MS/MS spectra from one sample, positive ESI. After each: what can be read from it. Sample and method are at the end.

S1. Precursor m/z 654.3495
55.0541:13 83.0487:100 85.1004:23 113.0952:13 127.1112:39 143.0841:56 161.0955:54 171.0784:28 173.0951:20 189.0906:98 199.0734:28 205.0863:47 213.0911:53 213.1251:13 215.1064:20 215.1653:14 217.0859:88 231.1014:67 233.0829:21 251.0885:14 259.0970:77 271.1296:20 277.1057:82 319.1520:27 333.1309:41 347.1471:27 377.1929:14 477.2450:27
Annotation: Composition C33H52NO12+; not identified further. Class: Carboxylic acids and derivatives. Confidence 0.93. Elutes at 4.0 min.
Assigned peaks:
55.0541 = C4H7+
83.0487 = C5H7O+
85.1004 = C6H13+
113.0952 = C7H13O+
127.1112 = C8H15O+
161.0955 = C11H13O+
173.0951 = C12H13O+
189.0906 = C12H13O2+
205.0863 = C12H13O3+
213.0911 = C14H13O2+
215.1064 = C14H15O2+
215.1653 = C15H21N+•
217.0859 = C13H13O3+
231.1014 = C14H15O3+
233.0829 = C16H11NO+•
259.0970 = C15H15O4+
277.1057 = C15H17O5+
319.1520 = C18H23O5+
333.1309 = C18H21O6+
347.1471 = C19H23O6+
477.2450 = C26H37O8+

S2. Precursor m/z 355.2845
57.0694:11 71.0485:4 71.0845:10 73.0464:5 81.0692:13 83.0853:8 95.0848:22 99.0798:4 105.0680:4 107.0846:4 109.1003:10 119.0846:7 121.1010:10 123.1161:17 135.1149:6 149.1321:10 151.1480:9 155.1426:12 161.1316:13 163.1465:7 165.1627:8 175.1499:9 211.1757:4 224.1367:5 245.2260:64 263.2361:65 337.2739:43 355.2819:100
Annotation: C21H38O4, [M+H]+: MG 18:2 or an isomer (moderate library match). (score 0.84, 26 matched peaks). Elutes at 4.0 min.
Assigned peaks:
81.0692 = C6H9+
83.0853 = C6H11+
95.0848 = C7H11+
99.0798 = C6H11O+
107.0846 = C8H11+
109.1003 = C8H13+
119.0846 = C9H11+
121.1010 = C9H13+
123.1161 = C9H15+
149.1321 = C11H17+
151.1480 = C11H19+
155.1426 = C10H19O+
161.1316 = C12H17+
165.1627 = C12H21+
245.2260 = C18H29+
263.2361 = C18H31O+ (C3H8O3 lost)
337.2739 = C21H37O3+ (H2O lost)
355.2819 = C21H39O4+ (precursor)

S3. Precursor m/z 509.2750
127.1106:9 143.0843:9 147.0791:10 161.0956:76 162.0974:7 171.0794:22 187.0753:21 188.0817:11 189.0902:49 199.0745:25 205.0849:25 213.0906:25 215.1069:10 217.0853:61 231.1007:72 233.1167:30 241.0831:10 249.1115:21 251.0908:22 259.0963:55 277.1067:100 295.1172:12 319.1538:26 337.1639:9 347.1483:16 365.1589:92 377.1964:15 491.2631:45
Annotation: Composition C27H41O9+; not identified further. May be an in-source fragment. Confidence 1.00. Elutes at 4.0 min.
Assigned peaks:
127.1106 = C8H15O+
143.0843 = C11H11+
147.0791 = C10H11O+
161.0956 = C11H13O+
171.0794 = C12H11O+
187.0753 = C12H11O2+
189.0902 = C12H13O2+
199.0745 = C13H11O2+
205.0849 = C12H13O3+
213.0906 = C14H13O2+
215.1069 = C14H15O2+
217.0853 = C13H13O3+
231.1007 = C14H15O3+
233.1167 = C14H17O3+
249.1115 = C14H17O4+
251.0908 = C13H15O5+
259.0963 = C15H15O4+
277.1067 = C15H17O5+
295.1172 = C15H19O6+
319.1538 = C18H23O5+
337.1639 = C18H25O6+
347.1483 = C19H23O6+
365.1589 = C19H25O7+
377.1964 = C21H29O6+
491.2631 = C27H39O8+ (H2O lost)

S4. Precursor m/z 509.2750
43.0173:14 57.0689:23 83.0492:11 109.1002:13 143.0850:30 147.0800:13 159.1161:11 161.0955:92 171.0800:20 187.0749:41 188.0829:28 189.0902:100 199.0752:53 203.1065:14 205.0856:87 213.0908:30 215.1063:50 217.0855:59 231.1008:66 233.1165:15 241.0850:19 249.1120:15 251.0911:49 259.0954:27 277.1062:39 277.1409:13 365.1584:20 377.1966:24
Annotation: Composition C27H41O9+; not identified further. May be an in-source fragment. Confidence 0.93. Elutes at 4.0 min.
Assigned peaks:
43.0173 = C2H3O+
57.0689 = C4H9+
83.0492 = C5H7O+
109.1002 = C8H13+
143.0850 = C11H11+
147.0800 = C10H11O+
159.1161 = C12H15+
161.0955 = C11H13O+
171.0800 = C12H11O+
187.0749 = C12H11O2+
188.0829 = C12H12O2+•
189.0902 = C12H13O2+
199.0752 = C13H11O2+
203.1065 = C13H15O2+
205.0856 = C12H13O3+
213.0908 = C14H13O2+
215.1063 = C14H15O2+
217.0855 = C13H13O3+
231.1008 = C14H15O3+
233.1165 = C14H17O3+
241.0850 = C15H13O3+
249.1120 = C14H17O4+
251.0911 = C13H15O5+
259.0954 = C15H15O4+
277.1062 = C15H17O5+
365.1584 = C19H25O7+
377.1966 = C21H29O6+

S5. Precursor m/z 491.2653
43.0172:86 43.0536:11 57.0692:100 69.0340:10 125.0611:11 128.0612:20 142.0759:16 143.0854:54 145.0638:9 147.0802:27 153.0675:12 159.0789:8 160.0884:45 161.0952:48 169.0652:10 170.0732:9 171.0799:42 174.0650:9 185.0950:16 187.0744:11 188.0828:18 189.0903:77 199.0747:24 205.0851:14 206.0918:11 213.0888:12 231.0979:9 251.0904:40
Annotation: Composition C27H39O8+; not identified further. May be an in-source fragment. Confidence 0.93. Elutes at 4.1 min.
Assigned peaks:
43.0172 = C2H3O+
43.0536 = C3H7+
57.0692 = C4H9+
69.0340 = C4H5O+
128.0612 = C10H8+•
143.0854 = C11H11+
145.0638 = C10H9O+
147.0802 = C10H11O+
160.0884 = C11H12O+•
161.0952 = C11H13O+
169.0652 = C12H9O+
171.0799 = C12H11O+
185.0950 = C13H13O+
187.0744 = C12H11O2+
188.0828 = C12H12O2+•
189.0903 = C12H13O2+
199.0747 = C13H11O2+
205.0851 = C12H13O3+
251.0904 = C13H15O5+

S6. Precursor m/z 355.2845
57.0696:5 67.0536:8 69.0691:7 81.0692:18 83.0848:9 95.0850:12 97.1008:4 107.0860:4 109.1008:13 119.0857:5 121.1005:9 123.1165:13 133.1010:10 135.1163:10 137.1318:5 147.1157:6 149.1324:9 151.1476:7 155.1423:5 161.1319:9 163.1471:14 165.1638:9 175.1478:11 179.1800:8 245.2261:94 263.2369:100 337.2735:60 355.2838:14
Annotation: [M+H]+ of MG 18:2, C21H38O4; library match, given at the level the spectrum supports. Elutes at 4.1 min.
Assigned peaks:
81.0692 = C6H9+
83.0848 = C6H11+
95.0850 = C7H11+
97.1008 = C7H13+
107.0860 = C8H11+
109.1008 = C8H13+
119.0857 = C9H11+
121.1005 = C9H13+
123.1165 = C9H15+
133.1010 = C10H13+
135.1163 = C10H15+
137.1318 = C10H17+
147.1157 = C11H15+
149.1324 = C11H17+
151.1476 = C11H19+
155.1423 = C10H19O+
161.1319 = C12H17+
163.1471 = C12H19+
165.1638 = C12H21+
175.1478 = C13H19+
245.2261 = C18H29+
263.2369 = C18H31O+ (C3H8O3 lost)
337.2735 = C21H37O3+ (H2O lost)
355.2838 = C21H39O4+ (precursor)

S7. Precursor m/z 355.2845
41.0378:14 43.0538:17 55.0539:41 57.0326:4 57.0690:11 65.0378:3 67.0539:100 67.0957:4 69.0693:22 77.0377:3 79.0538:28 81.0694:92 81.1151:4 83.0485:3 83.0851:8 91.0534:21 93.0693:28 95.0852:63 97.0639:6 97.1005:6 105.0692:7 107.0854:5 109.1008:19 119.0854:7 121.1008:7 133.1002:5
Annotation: [M+H]+ of C21H38O4. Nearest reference: MG 18:2; the fit is partial. Elutes at 4.1 min.
Assigned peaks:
55.0539 = C4H7+
57.0326 = C3H5O+
57.0690 = C4H9+
65.0378 = C5H5+
67.0539 = C5H7+
69.0693 = C5H9+
79.0538 = C6H7+
81.0694 = C6H9+
83.0485 = C5H7O+
83.0851 = C6H11+
91.0534 = C7H7+
93.0693 = C7H9+
95.0852 = C7H11+
97.0639 = C6H9O+
97.1005 = C7H13+
105.0692 = C8H9+
107.0854 = C8H11+
109.1008 = C8H13+
119.0854 = C9H11+
121.1008 = C9H13+

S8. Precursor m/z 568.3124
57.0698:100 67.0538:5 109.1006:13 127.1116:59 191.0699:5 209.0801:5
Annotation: C29H46NO10+; most likely C29H42O10 as [M+NH4]+. No structure assigned. Confidence 0.93. Elutes at 4.2 min.
Structure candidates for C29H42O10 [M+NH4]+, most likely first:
Neohelmanthicin B, CC=C(C)C(=O)OC(c1cc(OC)c2c(c1)OCO2)C(C)OC(=O)C(C)(O)C(C)OC(=O)CCCCCCC 0.35
not listed 0.65
Assigned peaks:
57.0698 = C4H9+
67.0538 = C5H7+
109.1006 = C8H13+
127.1116 = C8H15O+
191.0699 = C11H11O3+
209.0801 = C11H13O4+

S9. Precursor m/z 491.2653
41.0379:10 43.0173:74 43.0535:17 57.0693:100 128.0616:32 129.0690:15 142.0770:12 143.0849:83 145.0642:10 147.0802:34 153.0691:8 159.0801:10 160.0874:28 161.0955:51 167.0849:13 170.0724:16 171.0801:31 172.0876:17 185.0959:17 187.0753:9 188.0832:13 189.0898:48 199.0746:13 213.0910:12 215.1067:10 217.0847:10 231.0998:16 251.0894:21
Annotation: Composition C27H39O8+; not identified further. Confidence 0.93. Elutes at 4.2 min.
Assigned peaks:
41.0379 = C3H5+
43.0173 = C2H3O+
43.0535 = C3H7+
57.0693 = C4H9+
128.0616 = C10H8+•
129.0690 = C10H9+
142.0770 = C11H10+•
143.0849 = C11H11+
145.0642 = C10H9O+
147.0802 = C10H11O+
153.0691 = C12H9+
159.0801 = C11H11O+
160.0874 = C11H12O+•
161.0955 = C11H13O+
167.0849 = C13H11+
170.0724 = C12H10O+•
171.0801 = C12H11O+
172.0876 = C12H12O+•
185.0959 = C13H13O+
187.0753 = C12H11O2+
188.0832 = C12H12O2+•
189.0898 = C12H13O2+
199.0746 = C13H11O2+
213.0910 = C14H13O2+
215.1067 = C14H15O2+
217.0847 = C13H13O3+

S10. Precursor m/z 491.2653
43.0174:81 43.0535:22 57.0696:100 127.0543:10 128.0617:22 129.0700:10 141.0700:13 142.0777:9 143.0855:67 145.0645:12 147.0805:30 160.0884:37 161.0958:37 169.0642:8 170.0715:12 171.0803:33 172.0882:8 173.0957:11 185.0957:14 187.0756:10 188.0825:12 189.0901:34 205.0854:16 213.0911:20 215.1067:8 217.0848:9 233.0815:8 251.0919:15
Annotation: Composition C27H39O8+; not identified further. Confidence 0.93. Elutes at 4.2 min.
Assigned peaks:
43.0174 = C2H3O+
43.0535 = C3H7+
57.0696 = C4H9+
127.0543 = C10H7+
128.0617 = C10H8+•
129.0700 = C10H9+
141.0700 = C11H9+
143.0855 = C11H11+
145.0645 = C10H9O+
147.0805 = C10H11O+
160.0884 = C11H12O+•
161.0958 = C11H13O+
169.0642 = C12H9O+
170.0715 = C12H10O+•
171.0803 = C12H11O+
173.0957 = C12H13O+
185.0957 = C13H13O+
187.0756 = C12H11O2+
188.0825 = C12H12O2+•
189.0901 = C12H13O2+
205.0854 = C12H13O3+
213.0911 = C14H13O2+
215.1067 = C14H15O2+
217.0848 = C13H13O3+
251.0919 = C13H15O5+

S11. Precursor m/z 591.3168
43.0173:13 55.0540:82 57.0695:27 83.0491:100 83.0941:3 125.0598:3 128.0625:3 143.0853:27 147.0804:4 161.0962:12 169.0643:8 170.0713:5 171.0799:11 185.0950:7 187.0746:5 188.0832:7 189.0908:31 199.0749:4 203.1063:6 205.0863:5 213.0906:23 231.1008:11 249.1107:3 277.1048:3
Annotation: Composition C32H47O10+; not identified further. Confidence 0.97. Elutes at 4.3 min.
Assigned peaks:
43.0173 = C2H3O+
55.0540 = C4H7+
57.0695 = C4H9+
83.0491 = C5H7O+
143.0853 = C11H11+
161.0962 = C11H13O+
169.0643 = C12H9O+
171.0799 = C12H11O+
185.0950 = C13H13O+
187.0746 = C12H11O2+
189.0908 = C12H13O2+
203.1063 = C13H15O2+
205.0863 = C12H13O3+
213.0906 = C14H13O2+
231.1008 = C14H15O3+

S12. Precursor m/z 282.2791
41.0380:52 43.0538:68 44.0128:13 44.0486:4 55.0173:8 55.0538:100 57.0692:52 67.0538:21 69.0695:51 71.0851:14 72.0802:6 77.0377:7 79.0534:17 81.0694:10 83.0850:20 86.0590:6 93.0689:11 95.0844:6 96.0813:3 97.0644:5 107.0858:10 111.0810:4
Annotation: C18H36NO+; most likely C18H35NO as [M+H]+. No structure assigned. Confidence 0.96. Elutes at 4.5 min.
Assigned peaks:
41.0380 = C3H5+
43.0538 = C3H7+
44.0128 = CH2NO+
55.0173 = C3H3O+
55.0538 = C4H7+
57.0692 = C4H9+
67.0538 = C5H7+
69.0695 = C5H9+
71.0851 = C5H11+
72.0802 = C4H10N+
77.0377 = C6H5+
79.0534 = C6H7+
81.0694 = C6H9+
83.0850 = C6H11+
86.0590 = C4H8NO+
93.0689 = C7H9+
95.0844 = C7H11+
97.0644 = C6H9O+
107.0858 = C8H11+
111.0810 = C7H11O+

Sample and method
Source: Thapsia garganica
Preparation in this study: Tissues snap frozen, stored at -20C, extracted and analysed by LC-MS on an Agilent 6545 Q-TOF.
Project: Thapsia Chemical Defense
